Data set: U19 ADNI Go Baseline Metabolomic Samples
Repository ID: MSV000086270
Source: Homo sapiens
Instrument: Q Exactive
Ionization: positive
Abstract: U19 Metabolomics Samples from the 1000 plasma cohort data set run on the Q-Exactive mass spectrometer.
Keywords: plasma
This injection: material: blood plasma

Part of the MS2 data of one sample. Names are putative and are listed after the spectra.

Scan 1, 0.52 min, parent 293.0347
74.0212;26, 75.9520;30,
80.9483;135, 90.9771;73,
106.8938;24, 110.1376;25,
119.9173;28, 120.0809;54 C8H10N+,
134.0598;46 C8H8NO+, 135.0678;29,
164.9206;55, 170.0367;100 C8H9ClNO+,
171.0403;35, 172.0341;33,
177.8070;28, 213.0784;1000 C10H14ClN2O+ loss of SO3,
214.0821;139, 215.0755;250,
274.7216;30, 291.3120;30,
293.0348;178 C10H14ClN2O4S+ (precursor)
Scan 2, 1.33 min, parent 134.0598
53.0309;13, 55.9350;15,
62.9821;15, 78.8875;16,
78.9974;24, 79.0547;38 C6H7+ loss of C2HNO,
91.0546;320 C7H7+ loss of HNCO, 97.0079;96,
99.0729;16, 101.9050;16,
105.0337;32 C7H5O+ loss of CH3N, 106.0653;260 C7H8N+ loss of CO,
106.9922;104, 115.9642;18,
119.0856;104, 125.0024;125,
134.0598;1000 C8H8NO+ (precursor)
Scan 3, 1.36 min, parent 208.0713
55.0187;35, 59.9783;40,
71.9930;44, 80.9482;53,
82.9454;120, 84.9601;358,
102.9704;48, 125.9861;86,
136.0503;1000 C6H6N3O+ loss of C3H4O2, 143.9965;108,
148.0503;156 C7H6N3O+ loss of C2H4O2, 151.0391;54 C8H7O3+ loss of CH3N3,
184.9691;166, 190.0609;567 C9H8N3O2+ loss of H2O,
191.0638;103, 208.0708;60 C9H10N3O3+ (precursor)
Scan 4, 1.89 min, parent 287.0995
60.9528;20, 63.0331;17,
82.9453;32, 90.9769;212,
123.0529;128 C4H8N2NaO+, 127.8650;21,
151.0473;63 C5H8N2NaO2+, 152.0314;49 C5H7NNaO3+,
169.0575;33 C5H10N2NaO3+, 220.9341;76,
242.0783;49 C12H13NNaO3+ loss of CH3NO, 270.0728;213 C13H13NNaO4+ loss of NH3,
271.0766;32, 287.0994;1000 C13H16N2NaO4+ (precursor)
Scan 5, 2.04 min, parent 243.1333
69.0704;104 C5H9+, 84.0447;260 C4H6NO+,
102.0915;46 C5H12NO+, 114.0914;172 C6H12NO+,
129.0655;206 C5H9N2O2+, 130.0497;1000 C5H8NO3+,
131.0529;40, 147.0760;156 C5H11N2O3+ loss of C6H8O,
164.1516;41
Scan 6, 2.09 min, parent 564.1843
75.8794;21, 148.0502;195 C7H6N3O+,
148.0864;61 C8H10N3+, 149.0535;31,
154.9117;23, 176.0814;1000 C9H10N3O+,
177.0849;90, 180.9662;21,
190.9008;24, 199.7710;22,
235.7607;28, 275.7109;27,
298.1158;25, 299.3724;23,
373.2355;22, 379.3979;22,
388.1523;542, 389.1553;127,
390.1503;79, 422.6656;27,
514.7448;30, 564.1831;100 C25H31ClN5O8+ (precursor)
Scan 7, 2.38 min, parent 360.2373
62.0608;38, 81.0703;73 C6H9+,
84.0812;38, 90.9770;36,
99.0443;29, 102.0915;194 C5H12NO+,
106.0864;107 C4H12NO2+, 115.0390;44 C5H7O3+,
123.1168;251 C9H15+, 136.0556;26,
144.9346;26, 146.1173;1000 C7H16NO2+,
147.1205;100, 159.0649;71 C7H11O4+,
163.0747;33, 164.9205;30,
172.1331;35, 204.9887;27,
260.1488;65 C12H22NO5+, 275.8897;26,
322.1664;30, 360.2371;559 C18H34NO6+ (precursor)
Scan 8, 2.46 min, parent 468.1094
68.9510;11, 80.9483;13,
116.1165;12, 128.9533;21,
148.0503;312 C7H6N3O+, 148.0867;71 C8H10N3+,
149.0537;25, 176.0815;1000 C9H10N3O+,
177.0849;97, 221.9276;11,
276.3187;11, 339.7810;14,
388.1526;423 C19H23ClN5O2+ loss of SO3, 389.1556;93,
390.1494;141, 468.1096;69 C19H23ClN5O5S+ (precursor)
Scan 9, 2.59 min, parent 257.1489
52.0097;21, 55.0550;63 C4H7+,
62.9824;22, 80.9483;25,
83.0609;59 C4H7N2+, 83.0859;119 C6H11+,
84.0448;198 C4H6NO+, 101.0713;70 C4H9N2O+,
111.0805;183 C7H11O+, 128.0679;25,
128.1070;135 C7H14NO+, 129.0656;225 C5H9N2O2+,
130.0497;1000 C5H8NO3+, 131.0534;75,
140.0682;107, 147.0761;291 C5H11N2O3+,
212.1279;28, 216.7644;28,
240.1229;98 C12H18NO4+ loss of NH3, 241.1266;27,
257.1491;269 C12H21N2O4+ (precursor)
Scan 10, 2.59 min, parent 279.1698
59.0498;40 C3H7O+, 80.9482;355,
82.9453;132, 86.0968;86 C5H12N+,
89.0599;43, 90.9769;98,
97.0649;89 C6H9O+, 101.0599;27,
115.0753;82 C6H11O2+, 116.0786;31,
120.0807;1000 C8H10N+, 121.0841;86,
125.0595;54 C7H9O2+, 144.0652;107 C6H10NO3+,
146.8883;30, 149.0231;97 C8H5O3+,
164.9199;51, 171.1253;34,
219.0563;230, 220.0598;28,
233.1645;34, 279.1691;62 C15H23N2O3+ (precursor)
Scan 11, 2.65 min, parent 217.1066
55.0549;76 C4H7+, 80.9482;124,
82.9452;43, 83.0495;172 C5H7O+,
83.0859;20, 85.0651;35,
87.0444;20, 89.0236;24,
89.0600;125 C4H9O2+, 90.9769;42,
101.0599;158 C5H9O2+, 111.0441;641 C6H7O2+,
112.0474;42, 127.0752;41 C7H11O2+ loss of C3H6O3,
129.0544;210 C6H9O3+ loss of C4H8O2, 147.0648;20,
155.0698;1000 C8H11O3+ loss of C2H6O2, 156.0732;86,
173.0804;878 C8H13O4+ loss of C2H4O, 174.0836;82,
199.0960;86 C10H15O4+ loss of H2O, 217.1065;609 C10H17O5+ (precursor)
Scan 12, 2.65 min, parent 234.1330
55.0548;18, 83.0495;44 C5H7O+,
83.0858;10, 85.0651;14,
89.0236;11, 89.0600;46 C4H9O2+,
101.0598;41 C5H9O2+, 111.0441;235 C6H7O2+,
112.0474;17, 129.0544;77 C6H9O3+,
147.0647;11, 155.0698;368 C8H11O3+ loss of C2H9NO2,
156.0732;36, 173.0804;499 C8H13O4+ loss of C2H7NO,
174.0837;54, 199.0959;65 C10H15O4+ loss of H2O + NH3,
217.1065;1000 C10H17O5+ loss of NH3, 218.1098;141,
219.1119;13
Scan 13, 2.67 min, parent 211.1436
80.9482;240, 81.0705;63 C6H9+,
82.9452;114, 83.0220;107,
88.0760;173 C4H10NO+, 93.0702;1000 C7H9+,
94.0735;114, 97.0651;112 C6H9O+,
105.0699;114 C8H9+, 109.0648;68 C7H9O+,
109.1014;102 C8H13+, 110.0965;164 C7H12N+,
119.0856;81 C9H11+ loss of C2H8N2O2, 126.1278;103 C8H16N+ loss of C3H3NO2,
133.1010;601 C10H13+ loss of CH6N2O2, 134.1042;80,
141.1381;69 C8H17N2+ loss of C3H2O2, 147.1165;88,
151.1115;368 C10H15O+ loss of CH4N2O, 152.1067;95 C9H14NO+ loss of C2H5NO,
167.1539;71 C10H19N2+ loss of CO2, 168.1378;127 C10H18NO+ loss of HNCO
Scan 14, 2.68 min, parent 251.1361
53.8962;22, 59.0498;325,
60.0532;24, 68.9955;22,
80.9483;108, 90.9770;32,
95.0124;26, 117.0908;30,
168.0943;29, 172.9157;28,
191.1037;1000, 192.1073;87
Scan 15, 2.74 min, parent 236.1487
62.8983;19, 71.8887;21,
82.9955;21, 90.9770;109,
100.0087;24, 113.0597;1000 C6H9O2+,
114.0629;36, 120.0807;253,
154.9663;29, 172.9772;30,
191.1065;23, 192.1015;110,
213.9220;24
Scan 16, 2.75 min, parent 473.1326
69.0341;57 C4H5O+, 85.0288;186 C4H5O2+,
92.0498;165 C6H6N+, 93.0575;86,
97.0286;93 C5H5O2+, 106.0654;59 C7H8N+,
108.0445;863 C6H6NO+, 122.0600;83 C7H8NO+,
124.0391;176 C6H6NO2+, 134.0598;142 C8H8NO+,
156.0111;188 C6H6NO2S+, 156.0764;1000 C6H10N3O2+,
157.0796;89, 218.0223;152 C6H8N3O4S+,
252.0856;54 C12H14NO5+, 254.1016;183 C12H16NO5+,
311.0798;585, 312.0827;99,
318.0634;120 C12H16NO7S+, 353.0903;337,
354.0944;68, 473.1324;421 C18H25N4O9S+ (precursor)
Scan 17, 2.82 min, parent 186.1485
55.9350;115, 67.0549;96 C5H7+,
72.0813;117, 81.0703;404 C6H9+,
83.0859;262 C6H11+, 84.9601;156,
90.9480;103, 93.0701;123 C7H9+ loss of C3H11NO2,
105.9349;143, 107.0857;88 C8H11+ loss of C2H9NO2,
116.9517;130, 116.9971;104,
118.9672;96, 119.9751;151,
123.1168;1000 C9H15+ loss of CH5NO2, 124.1201;94,
128.9507;145, 133.1010;382 C10H13+ loss of 2 H2O + NH3,
135.9451;85, 151.1114;168 C10H15O+ loss of H2O + NH3,
163.9396;238, 169.1220;158 C10H17O2+ loss of NH3
Scan 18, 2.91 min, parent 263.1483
69.0340;45 C4H5O+, 70.9605;17,
76.8765;19, 80.9482;138,
82.9452;35, 90.9770;23,
111.0929;20, 113.0597;1000 C6H9O2+,
114.0630;88, 128.9533;307,
133.9586;20, 135.0027;24,
153.9812;19, 166.9073;18,
167.0251;22, 205.0835;22
Scan 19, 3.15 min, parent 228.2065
62.9849;31, 72.0813;1000 C4H10N+,
74.0969;42 C4H12N+, 90.9769;138,
105.0337;59 C7H5O+, 105.0702;40 C8H9+,
107.0857;54 C8H11+, 143.1801;35,
149.0594;402, 156.1381;355 C9H18NO+ loss of C3H8N2,
163.9401;105, 163.9646;52,
182.0173;40, 183.1489;445 C10H19N2O+ loss of C2H7N,
184.1518;62, 211.1327;43
Scan 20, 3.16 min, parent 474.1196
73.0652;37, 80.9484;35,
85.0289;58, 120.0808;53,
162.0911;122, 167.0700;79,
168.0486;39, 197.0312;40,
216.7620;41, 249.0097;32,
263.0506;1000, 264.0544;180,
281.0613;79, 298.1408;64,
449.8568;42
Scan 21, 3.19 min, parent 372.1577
90.9769;32, 148.0502;278 C7H6N3O+,
148.0865;54 C8H10N3+, 149.0536;19,
176.0814;1000 C9H10N3O+, 177.0848;79,
372.1575;535 C19H23ClN5O+ (precursor)
Scan 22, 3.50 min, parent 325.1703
58.0658;69 C3H8N+ dimethyliminium, 80.9482;17,
109.0449;791 C7H6F+ fluorobenzyl, 110.0482;63,
116.0495;104 C8H6N+, 117.0528;12,
156.0806;29 C11H10N+, 166.0647;48 C12H8N+,
221.0631;16, 222.0708;13,
234.0706;73, 235.0742;20,
235.0910;14 C17H12F+ loss of C3H10N2O, 238.0654;14 C15H9FNO+ loss of C5H13N,
242.0957;18, 247.0784;28,
262.1020;361 C18H13FN+ loss of C2H9NO, 263.1053;77,
280.1124;31 C18H15FNO+ loss of C2H7N, 291.1949;12,
307.1592;27, 325.1702;1000 C20H22FN2O+ (precursor)
Scan 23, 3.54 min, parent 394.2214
95.1124;30, 135.0802;481 C9H11O+,
136.0834;51, 149.0231;47 C8H5O3+,
158.9354;34, 209.1168;1000 C12H17O3+,
210.1201;144, 246.0832;33
Scan 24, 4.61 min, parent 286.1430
56.0608;38, 66.0111;35,
69.0705;81 C5H9+, 80.9484;142,
82.9453;222, 90.9770;97,
95.0860;62 C7H11+, 99.0805;41 C6H11O+,
113.0599;118 C6H9O2+, 119.0855;45 C9H11+,
135.0440;156 C8H7O2+, 151.1116;58 C10H15O+,
171.0438;100 C11H7O2+, 201.0542;1000 C12H9O3+ loss of C5H11N,
202.0577;157, 264.0099;49,
267.1949;45, 286.1430;715 C17H20NO3+ (precursor)
Scan 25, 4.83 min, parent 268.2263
55.0549;348 C4H7+, 57.0705;441 C4H9+,
60.0450;384 C2H6NO+, 67.0547;362 C5H7+,
69.0704;1000 C5H9+, 71.0861;235 C5H11+,
80.9482;544, 81.0703;709 C6H9+,
83.0859;898 C6H11+, 90.9769;535,
95.0858;855 C7H11+, 97.1014;771 C7H13+,
107.0856;206 C8H11+, 109.1012;811 C8H13+,
111.1169;327 C8H15+, 121.1011;314 C9H13+,
123.1167;267 C9H15+, 125.1326;166 C9H17+,
133.1009;174 C10H13+, 215.1790;179 C16H23+ loss of 2 H2O + NH3,
226.2523;722, 251.1998;247 C16H27O2+ loss of NH3

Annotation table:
1 (293.0347): Likely formula C10H13ClN2O4S ([M+H]+, ion C10H14ClN2O4S+).
Chance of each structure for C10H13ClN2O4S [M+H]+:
- O=S(=O)(O)Oc1cc(N2CCNCC2)ccc1Cl (in silico) (0.09)
- O=S(=O)(O)Oc1ccc(N2CCNCC2)cc1Cl (in silico) (0.09)
- something else (0.82)
2 (134.0598): The ion is C8H8NO+.
Chance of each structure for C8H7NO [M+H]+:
- 2-Oxindole, O=C1Cc2ccccc2N1 (0.19)
- Isoindolin-1-one, OC1=NCc2ccccc21 (0.08)
- something else (0.73)
3 (208.0713): Likely formula C9H9N3O3 ([M+H]+, ion C9H10N3O3+).
Chance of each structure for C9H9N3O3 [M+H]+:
- triazolopropionic acid, O=C(O)CCn1nc2ccccn2c1=O (0.45)
- something else (0.55)
4 (287.0995): C13H16N2O4, seen as [M+Na]+; assigned to Phenylacetylglutamine, NC(=O)CCC(NC(=O)Cc1ccccc1)C(=O)O.
Chance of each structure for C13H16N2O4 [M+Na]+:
- Phenylacetylglutamine, NC(=O)CCC(NC(=O)Cc1ccccc1)C(=O)O (0.94)
- something else (0.06)
5 (243.1333): Likely formula C11H18N2O4 ([M+H]+, ion C11H19N2O4+). Likely class: Carboxylic acids and derivatives.
6 (564.1843): Likely formula C25H30ClN5O8 ([M+H]+, ion C25H31ClN5O8+).
Chance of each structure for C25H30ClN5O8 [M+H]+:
- O=C(O)C1OC(Oc2ccc(N3CCN(CCCn4nc5ccccn5c4=O)CC3)cc2Cl)C(O)C(O)C1O (in silico) (0.21)
- something else (0.79)
7 (360.2373): Likely formula C18H33NO6 ([M+H]+, ion C18H34NO6+).
Chance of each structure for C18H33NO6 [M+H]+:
- COC(=O)CCC(=O)OC1CC(C)(C)N(OCC(C)(C)O)C(C)(C)C1 (0.04)
- CC(C)(O)CON1C(C)(C)CC(OC(=O)CCCC(=O)O)CC1(C)C (0.03)
- CC1(C)CC(O)CC(C)(C)N1CCOCCOC(=O)CCCC(=O)O (in silico) (0.03)
- something else (0.90)
8 (468.1094): Likely formula C19H22ClN5O5S ([M+H]+, ion C19H23ClN5O5S+). Likely class: Diazinanes.
Chance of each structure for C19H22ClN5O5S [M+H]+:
- O=c1n(CCCN2CCN(c3ccc(OS(=O)(=O)O)c(Cl)c3)CC2)nc2ccccn12 (in silico) (0.14)
- O=c1n(CCCN2CCN(c3ccc(Cl)c(OS(=O)(=O)O)c3)CC2)nc2ccccn12 (in silico) (0.08)
- something else (0.78)
9 (257.1489): Likely formula C12H20N2O4 ([M+H]+, ion C12H21N2O4+). Likely class: Carboxylic acids and derivatives.
Chance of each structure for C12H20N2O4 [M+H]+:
- N(2)-[(2E)-3-methylhex-2-enoyl]-glutamine, CCCC(C)=CC(=O)NC(CCC(N)=O)C(=O)O (0.17)
- 5-amino-2-(hept-2-enoylamino)-5-oxopentanoic acid, CCCCC=CC(=O)NC(CCC(N)=O)C(=O)O (in silico) (0.06)
- something else (0.77)
10 (279.1698): Likely formula C15H22N2O3 ([M+H]+, ion C15H23N2O3+).
11 (217.1066): The ion is C10H17O5+.
12 (234.1330): The ion is C10H20NO5+.
13 (211.1436): The ion is C11H19N2O2+.
14 (251.1361): Unknown.
15 (236.1487): The ion is C10H22NO5+.
16 (473.1326): Likely formula C18H24N4O9S ([M+H]+, ion C18H25N4O9S+).
Chance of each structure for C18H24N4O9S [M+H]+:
- COc1cc(NS(=O)(=O)c2ccc(NC3OC(CO)C(O)C(O)C3O)cc2)nc(OC)n1 (in silico) (0.18)
- something else (0.82)
17 (186.1485): Likely formula C10H16O2 ([M+NH4]+, ion C10H20NO2+).
Chance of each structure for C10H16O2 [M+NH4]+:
- 3,6-dimethyl-octahydro-1-benzofuran-2-one, CC1CCC2C(C1)OC(=O)C2C (0.11)
- CC1COC(=O)C2C(C)CCC12 (0.07)
- Iridodial, CC(C=O)C1CCC(C)C1C=O (0.06)
- something else (0.76)
18 (263.1483): Likely formula C12H22O6 ([M+H]+, ion C12H23O6+).
Chance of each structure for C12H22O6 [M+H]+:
- C=C(C)C(=O)OCCOCCOCCOCCO (0.12)
- CC=CC(=O)OCCOCCOCCOCCO (0.10)
- O=C(OCCOCCOCCOCCO)C1CC1 (in silico) (0.07)
- something else (0.71)
19 (228.2065): The ion is C12H26N3O+.
20 (474.1196): Unassigned.
21 (372.1577): C19H22ClN5O, seen as [M+H]+; assigned to Trazodone, O=c1n(CCCN2CCN(c3cccc(Cl)c3)CC2)nc2ccccn12.
Chance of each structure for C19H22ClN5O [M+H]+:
- Trazodone, O=c1n(CCCN2CCN(c3cccc(Cl)c3)CC2)nc2ccccn12 (1.00)
- something else (0.00)
22 (325.1703): [M+H]+ of Citalopram (C20H21FN2O); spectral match. CN(C)CCCC1(c2ccc(F)cc2)OCc2cc(C#N)ccc21
23 (394.2214): C21H28O6, seen as [M+NH4]+; assigned to Bisphenol A bis(2,3-dihydroxypropyl) ether, CC(C)(c1ccc(OCC(O)CO)cc1)c1ccc(OCC(O)CO)cc1. Likely class: Benzene and substituted derivatives.
Chance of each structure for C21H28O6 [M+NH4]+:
- Bisphenol A bis(2,3-dihydroxypropyl) ether, CC(C)(c1ccc(OCC(O)CO)cc1)c1ccc(OCC(O)CO)cc1 (0.90)
- something else (0.10)
24 (286.1430): The ion is C17H20NO3+. Likely class: Benzodioxoles.
25 (268.2263): The ion is C16H30NO2+.
